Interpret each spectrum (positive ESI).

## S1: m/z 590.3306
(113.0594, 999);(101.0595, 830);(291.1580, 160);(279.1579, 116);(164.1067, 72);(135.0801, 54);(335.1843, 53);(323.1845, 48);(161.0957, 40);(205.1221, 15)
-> C32H48NO9+; most likely C32H44O9 as [M+NH4]+. No structure assigned. Likely class: Benzene and substituted derivatives. It comes off at 5.7 min.
Peak formulas, by exact mass: 335.1843: C19H27O5+; 323.1845: C18H27O5+; 291.1580: C17H23O4+; 279.1579: C16H23O4+; 164.1067: C10H14NO+; 135.0801: C9H11O+; 113.0594: C6H9O2+; 101.0595: C5H9O2+

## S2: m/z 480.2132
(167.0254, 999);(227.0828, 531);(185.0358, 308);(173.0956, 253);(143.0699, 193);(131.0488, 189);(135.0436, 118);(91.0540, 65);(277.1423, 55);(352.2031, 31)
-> C25H35ClNO6+; most likely C25H31ClO6 as [M+NH4]+. No structure assigned. Likely class: Benzene and substituted derivatives. It comes off at 5.1 min.
Peak formulas, by exact mass: 277.1423: C16H21O4+; 227.0828: C12H16ClO2+; 185.0358: C9H10ClO2+; 173.0956: C12H13O+; 167.0254: C9H8ClO+; 143.0699: C7H11O3+; 135.0436: C8H7O2+; 131.0488: C9H7O+; 91.0540: C7H7+
Chance of each structure for C25H31ClO6 [M+NH4]+: C=C(C)C(=O)OCC(O)COc1ccc(C(C)(C)c2ccc(OCC(O)CCl)cc2)cc1 (in silico): 0.22; none of these: 0.78

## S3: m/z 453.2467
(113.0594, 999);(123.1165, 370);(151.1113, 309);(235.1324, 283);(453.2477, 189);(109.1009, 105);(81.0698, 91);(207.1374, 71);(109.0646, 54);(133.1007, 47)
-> Composition C24H37O8+; not identified further. It comes off at 5.6 min.
Peak formulas, by exact mass: 453.2477: C24H37O8+ (precursor); 235.1324: C14H19O3+; 207.1374: C13H19O2+; 151.1113: C10H15O+; 133.1007: C10H13+; 123.1165: C9H15+; 113.0594: C6H9O2+; 109.1009: C8H13+; 109.0646: C7H9O+; 81.0698: C6H9+

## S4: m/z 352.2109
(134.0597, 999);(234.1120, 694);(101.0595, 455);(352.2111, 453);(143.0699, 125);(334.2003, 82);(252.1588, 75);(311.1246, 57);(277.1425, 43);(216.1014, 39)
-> C19H30NO5+; most likely C19H29NO5 as [M+H]+. No structure assigned. Likely class: Benzene and substituted derivatives. It comes off at 4.6 min.
Peak formulas, by exact mass: 352.2111: C19H30NO5+ (precursor); 334.2003: C19H28NO4+; 277.1425: C16H21O4+; 252.1588: C14H22NO3+; 234.1120: C13H16NO3+; 143.0699: C7H11O3+; 134.0597: C8H8NO+; 101.0595: C5H9O2+

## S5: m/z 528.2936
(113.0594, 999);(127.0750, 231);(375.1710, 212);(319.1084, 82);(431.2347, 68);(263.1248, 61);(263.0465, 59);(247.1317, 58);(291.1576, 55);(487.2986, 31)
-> C30H42NO7+; most likely C30H38O7 as [M+NH4]+. No structure assigned. Likely class: Benzene and substituted derivatives. It comes off at 6.0 min.
Peak formulas, by exact mass: 291.1576: C17H23O4+; 247.1317: C15H19O3+; 127.0750: C7H11O2+; 113.0594: C6H9O2+

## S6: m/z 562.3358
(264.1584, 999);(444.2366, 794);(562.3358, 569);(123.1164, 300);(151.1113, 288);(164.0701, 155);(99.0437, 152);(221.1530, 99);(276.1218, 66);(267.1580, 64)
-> Composition C31H48NO8+; not identified further. It comes off at 5.7 min.
Peak formulas, by exact mass: 562.3358: C31H48NO8+ (precursor); 444.2366: C25H34NO6+; 276.1218: C15H18NO4+; 267.1580: C15H23O4+; 264.1584: C15H22NO3+; 221.1530: C14H21O2+; 164.0701: C9H10NO2+; 151.1113: C10H15O+; 123.1164: C9H15+; 99.0437: C5H7O2+

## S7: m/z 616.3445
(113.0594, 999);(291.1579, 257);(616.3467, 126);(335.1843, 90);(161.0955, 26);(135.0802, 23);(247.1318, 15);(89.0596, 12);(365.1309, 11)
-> C34H50NO9+; most likely C34H46O9 as [M+NH4]+. No structure assigned. Likely class: Benzene and substituted derivatives. It comes off at 5.9 min.
Peak formulas, by exact mass: 616.3467: C34H50NO9+ (precursor); 335.1843: C19H27O5+; 291.1579: C17H23O4+; 113.0594: C6H9O2+
Chance of each structure for C34H46O9 [M+NH4]+: C#CCOCCOCCOCCOc1ccc(C(C)(C)c2ccc(OCCOCCOCCOC(=O)C(=C)C)cc2)cc1 (in silico): 0.13; none of these: 0.87

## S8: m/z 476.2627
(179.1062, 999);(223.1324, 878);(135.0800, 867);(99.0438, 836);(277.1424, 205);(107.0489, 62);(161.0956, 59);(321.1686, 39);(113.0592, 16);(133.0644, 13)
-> C26H38NO7+; most likely C26H34O7 as [M+NH4]+. No structure assigned. It comes off at 4.6 min.
Peak formulas, by exact mass: 277.1424: C16H21O4+; 223.1324: C13H19O3+; 179.1062: C11H15O2+; 161.0956: C11H13O+; 135.0800: C9H11O+; 107.0489: C7H7O+; 99.0438: C5H7O2+
Chance of each structure for C26H34O7 [M+NH4]+: C=CC(=O)OCCOCCOc1ccc(C(C)(C)c2ccc(OCCOCCO)cc2)cc1 (in silico): 0.20; none of these: 0.80

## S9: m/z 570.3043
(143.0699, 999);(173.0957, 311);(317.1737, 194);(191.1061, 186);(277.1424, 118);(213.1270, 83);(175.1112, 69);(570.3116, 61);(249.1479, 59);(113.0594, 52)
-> C32H44NO8+; most likely C32H40O8 as [M+NH4]+. No structure assigned. Likely class: Benzene and substituted derivatives. It comes off at 5.5 min.
Peak formulas, by exact mass: 317.1737: C19H25O4+; 277.1424: C16H21O4+; 249.1479: C15H21O3+; 213.1270: C15H17O+; 191.1061: C12H15O2+; 175.1112: C12H15O+; 173.0957: C12H13O+; 143.0699: C7H11O3+; 113.0594: C6H9O2+

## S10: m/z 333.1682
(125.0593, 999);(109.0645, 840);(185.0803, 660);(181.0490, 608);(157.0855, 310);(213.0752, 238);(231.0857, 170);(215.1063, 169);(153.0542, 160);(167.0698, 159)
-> Best ion formula, uncertain: C19H25O5+. It comes off at 4.8 min.
Peak formulas, by exact mass: 215.1063: C14H15O2+; 213.0752: C10H13O5+; 185.0803: C9H13O4+; 181.0490: C9H9O4+; 167.0698: C9H11O3+; 157.0855: C8H13O3+; 153.0542: C8H9O3+; 125.0593: C7H9O2+; 109.0645: C7H9O+

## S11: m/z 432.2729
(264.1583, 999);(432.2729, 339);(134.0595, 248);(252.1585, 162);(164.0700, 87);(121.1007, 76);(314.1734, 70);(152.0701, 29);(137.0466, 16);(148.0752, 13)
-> Composition C25H38NO5+; not identified further. It comes off at 5.8 min.
Peak formulas, by exact mass: 432.2729: C25H38NO5+ (precursor); 314.1734: C19H24NO3+; 264.1583: C15H22NO3+; 252.1585: C14H22NO3+; 164.0700: C9H10NO2+; 134.0595: C8H8NO+; 121.1007: C9H13+

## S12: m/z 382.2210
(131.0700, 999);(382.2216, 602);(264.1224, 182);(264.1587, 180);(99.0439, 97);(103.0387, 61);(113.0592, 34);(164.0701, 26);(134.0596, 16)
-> Best ion formula, uncertain: C20H32NO6+. It comes off at 4.7 min.
Peak formulas, by exact mass: 382.2216: C20H32NO6+ (precursor); 264.1587: C15H22NO3+; 264.1224: C14H18NO4+; 131.0700: C6H11O3+; 103.0387: C4H7O3+; 99.0439: C5H7O2+

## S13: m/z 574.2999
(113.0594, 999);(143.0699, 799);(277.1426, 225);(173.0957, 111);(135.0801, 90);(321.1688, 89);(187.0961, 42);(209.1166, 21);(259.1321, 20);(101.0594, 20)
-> Level 3: related to the [M+NH4]+ ion of {(Propane-2,2-diyl)bis[(4,1-phenylene)oxy]-2-hydroxypropane-3,1-diyl} bis(2-methylprop-2-enoate), C=C(C)C(=O)OCC(O)COc1ccc(C(C)(C)c2ccc(OCC(O)COC(=O)C(=C)C)cc2)cc1, with +C2H4O (+44.0262 Da). That gives C31H40O9 ([M+NH4]+). The formula is firmer than the structure. It comes off at 5.1 min.
Peak formulas, by exact mass: 259.1321: C16H19O3+; 209.1166: C12H17O3+; 187.0961: C9H15O4+; 173.0957: C12H13O+; 143.0699: C7H11O3+; 135.0801: C9H11O+; 113.0594: C6H9O2+; 101.0594: C5H9O2+

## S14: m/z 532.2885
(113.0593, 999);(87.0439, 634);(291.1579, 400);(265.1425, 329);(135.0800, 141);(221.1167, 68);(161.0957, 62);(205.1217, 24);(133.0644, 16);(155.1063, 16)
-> C29H42NO8+; most likely C29H38O8 as [M+NH4]+. No structure assigned. Likely class: Benzene and substituted derivatives. It comes off at 5.5 min.
Peak formulas, by exact mass: 291.1579: C17H23O4+; 265.1425: C15H21O4+; 221.1167: C13H17O3+; 161.0957: C11H13O+; 135.0800: C9H11O+; 113.0593: C6H9O2+; 87.0439: C4H7O2+
Chance of each structure for C29H38O8 [M+NH4]+: C=C(C)C(=O)OCCOCCOc1ccc(C(C)(C)c2ccc(OCCOCCOC(C)=O)cc2)cc1 (in silico): 0.22; none of these: 0.78

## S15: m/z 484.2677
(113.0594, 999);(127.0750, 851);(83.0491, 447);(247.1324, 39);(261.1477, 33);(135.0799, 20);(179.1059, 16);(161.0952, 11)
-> C28H38NO6+; most likely C28H34O6 as [M+NH4]+. No structure assigned. Likely class: Benzene and substituted derivatives. It comes off at 6.1 min.
Peak formulas, by exact mass: 127.0750: C7H11O2+; 113.0594: C6H9O2+; 83.0491: C5H7O+
Chance of each structure for C28H34O6 [M+NH4]+: C=C(C)C(=O)OCCOc1ccc(C(C)(C)c2ccc(OCCOC(=O)C(C)=CC)cc2)cc1 (in silico): 0.19; none of these: 0.81

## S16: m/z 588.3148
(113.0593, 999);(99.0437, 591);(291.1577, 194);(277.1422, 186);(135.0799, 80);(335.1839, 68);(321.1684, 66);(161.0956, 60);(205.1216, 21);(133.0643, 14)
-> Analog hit: a known compound | C=C(C)C(=O)OCCOCCOCCOc1ccc(C(C)(C)c2ccc(OCCOCCOCCOC(=O)C(=C)C)cc2)cc1 | [M+NH4]+ | delta -58.0419 | -C3H6O. That gives C32H42O9 ([M+NH4]+). The scaffold is a hypothesis. It comes off at 5.7 min.
Peak formulas, by exact mass: 335.1839: C19H27O5+; 321.1684: C18H25O5+; 291.1577: C17H23O4+; 277.1422: C16H21O4+; 205.1216: C13H17O2+; 161.0956: C11H13O+; 135.0799: C9H11O+; 113.0593: C6H9O2+; 99.0437: C5H7O2+

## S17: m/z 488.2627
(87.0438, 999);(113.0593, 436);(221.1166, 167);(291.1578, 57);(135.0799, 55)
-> C27H38NO7+; most likely C27H34O7 as [M+NH4]+. No structure assigned. Likely class: Benzene and substituted derivatives. It comes off at 5.6 min.
Peak formulas, by exact mass: 291.1578: C17H23O4+; 221.1166: C13H17O3+; 135.0799: C9H11O+; 113.0593: C6H9O2+; 87.0438: C4H7O2+
Chance of each structure for C27H34O7 [M+NH4]+: C=C(C)C(=O)OCCOCCOc1ccc(C(C)(C)c2ccc(OCCOC(C)=O)cc2)cc1 (in silico): 0.23; none of these: 0.77

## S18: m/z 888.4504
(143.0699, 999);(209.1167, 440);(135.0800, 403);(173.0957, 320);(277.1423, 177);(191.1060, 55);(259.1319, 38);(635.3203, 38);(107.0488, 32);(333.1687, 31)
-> C50H66NO13+; most likely C50H62O13 as [M+NH4]+. No structure assigned. Likely class: Benzene and substituted derivatives. It comes off at 5.6 min.
Peak formulas, by exact mass: 277.1423: C16H21O4+; 209.1167: C12H17O3+; 191.1060: C12H15O2+; 173.0957: C12H13O+; 143.0699: C7H11O3+; 135.0800: C9H11O+
Chance of each structure for C50H62O13 [M+NH4]+: C=C(C)C(=O)OCC(O)COc1ccc(C(C)(C)c2ccc(OCC(O)COCC(O)COc3ccc(C(C)(C)c4ccc(OCC(O)COC(=O)C(=C)C)cc4)cc3)cc2)cc1 (in silico): 0.16; CC=CC(=O)OCC(O)COc1ccc(C(C)(C)c2ccc(OCC(O)COCC(O)COc3ccc(C(C)(C)c4ccc(OCC(O)COC(=O)C=CC)cc4)cc3)cc2)cc1 (in silico): 0.05; none of these: 0.79

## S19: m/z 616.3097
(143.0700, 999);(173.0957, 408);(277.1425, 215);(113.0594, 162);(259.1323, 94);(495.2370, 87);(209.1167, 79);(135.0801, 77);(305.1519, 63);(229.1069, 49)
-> C33H46NO10+; most likely C33H42O10 as [M+NH4]+. No structure assigned. Likely class: Benzene and substituted derivatives. It comes off at 5.3 min.
Peak formulas, by exact mass: 495.2370: C29H35O7+; 305.1519: C21H21O2+; 277.1425: C16H21O4+; 259.1323: C16H19O3+; 229.1069: C11H17O5+; 209.1167: C12H17O3+; 173.0957: C12H13O+; 143.0700: C7H11O3+; 135.0801: C9H11O+; 113.0594: C6H9O2+

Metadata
Organism or sample type: Homo sapiens
Instrument: Q Exactive
Extract: methanol-water (1:1)
Clinical group: no disease reported
Method: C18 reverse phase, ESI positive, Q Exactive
Material: tooth powder
Project: phase2 1000 teeth
MassIVE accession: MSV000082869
